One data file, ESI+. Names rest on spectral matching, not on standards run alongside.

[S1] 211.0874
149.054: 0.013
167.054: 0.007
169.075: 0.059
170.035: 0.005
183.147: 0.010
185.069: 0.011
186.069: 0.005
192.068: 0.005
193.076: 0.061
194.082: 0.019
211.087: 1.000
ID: Level 3: C13H10N2O | [M+H]+ | 1-acetyl beta carboline or isomer | CC(=O)c1nccc2c1[nH]c1ccccc12. Belongs to Alkaloids and derivatives > Harmala alkaloids. RT 4.3 min.
Annotated peaks: 169.075: C11H9N2+ (loss of C2H2O) | 185.069: C11H9N2O+ (loss of C2H2) | 193.076: C13H9N2+ (loss of H2O) | 211.087: precursor

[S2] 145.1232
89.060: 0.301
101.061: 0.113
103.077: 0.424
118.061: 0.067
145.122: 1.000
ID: C8H17O2+; most likely C8H16O2 as [M+H]+. No structure assigned. (p = 0.92). RT 4.6 min.
Chance of each structure for C8H16O2 [M+H]+: 41% Methyl heptanoate, CCCCCCC(=O)OC | 26% octanoate, CCCCCCCC(=O)O | 33% something else
Annotated peaks: 101.061: C5H9O2+ (loss of C3H8) | 103.077: C5H11O2+ (loss of C3H6) | 145.122: precursor

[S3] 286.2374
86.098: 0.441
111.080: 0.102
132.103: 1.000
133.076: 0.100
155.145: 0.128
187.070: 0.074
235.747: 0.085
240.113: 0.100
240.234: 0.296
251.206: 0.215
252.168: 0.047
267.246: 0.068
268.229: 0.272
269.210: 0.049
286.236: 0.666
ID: C16H32NO3+; most likely C16H31NO3 as [M+H]+. No structure assigned. Class: Carboxylic acids and derivatives. (p = 0.91). RT 5.7 min.
Annotated peaks: 86.098: C5H12N+ | 111.080: C7H11O+ | 132.103: C6H14NO2+ | 240.234: C15H30NO+ (loss of CH2O2) | 268.229: C16H30NO2+ (loss of H2O) | 269.210: C16H29O3+ (loss of NH3) | 286.236: precursor

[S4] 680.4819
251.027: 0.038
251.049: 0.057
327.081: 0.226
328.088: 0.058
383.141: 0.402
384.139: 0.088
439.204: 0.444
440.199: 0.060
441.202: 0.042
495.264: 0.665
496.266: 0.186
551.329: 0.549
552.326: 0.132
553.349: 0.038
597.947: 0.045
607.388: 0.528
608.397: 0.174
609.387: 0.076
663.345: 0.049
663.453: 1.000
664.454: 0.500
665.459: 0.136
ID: The ion is C42H67NO4P+. Class: Organic phosphoric acids and derivatives. (p = 0.94). RT 9.0 min.
Annotated peaks: 383.141: C22H24O4P+ | 384.139: C21H23NO4P+ | 439.204: C26H32O4P+ | 440.199: C25H31NO4P+ | 495.264: C30H40O4P+ | 551.329: C34H48O4P+ | 552.326: C33H47NO4P+ | 607.388: C38H56O4P+ (loss of C4H11N) | 663.453: C42H64O4P+ (loss of NH3)

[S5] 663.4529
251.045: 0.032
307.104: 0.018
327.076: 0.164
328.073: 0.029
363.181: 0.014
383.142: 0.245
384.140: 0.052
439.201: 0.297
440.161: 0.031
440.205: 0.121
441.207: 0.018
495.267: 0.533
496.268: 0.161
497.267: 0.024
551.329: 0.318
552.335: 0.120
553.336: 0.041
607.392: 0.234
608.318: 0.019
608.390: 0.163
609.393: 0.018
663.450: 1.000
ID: Neutral formula C42H63O4P ([M+H]+); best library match Tris(2,4-di-tert-butylphenyl)phosphate, SMILES CC(C)(C)c1ccc(OP(=O)(Oc2ccc(C(C)(C)C)cc2C(C)(C)C)Oc2ccc(C(C)(C)C)cc2C(C)(C)C)c(C(C)(C)C)c1. Compound class: Organic phosphoric acids and derivatives. Possibly an in-source product of S4. RT 9.1 min.
Annotated peaks: 327.076: C18H16O4P+ | 383.142: C22H24O4P+ | 439.201: C26H32O4P+ | 495.267: C30H40O4P+ | 551.329: C34H48O4P+ | 607.392: C38H56O4P+ (loss of C4H8) | 663.450: precursor

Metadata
Organism or sample type: Staphylococcus pettenkoferi
Mass spectrometer: maXis
Medium: Tryptic Soy Broth
Setting: healthy human skin isolate
Extract: methanol
Material: bacterial culture supernatant extract
Data set: Staphylococcus healthy skin isolates
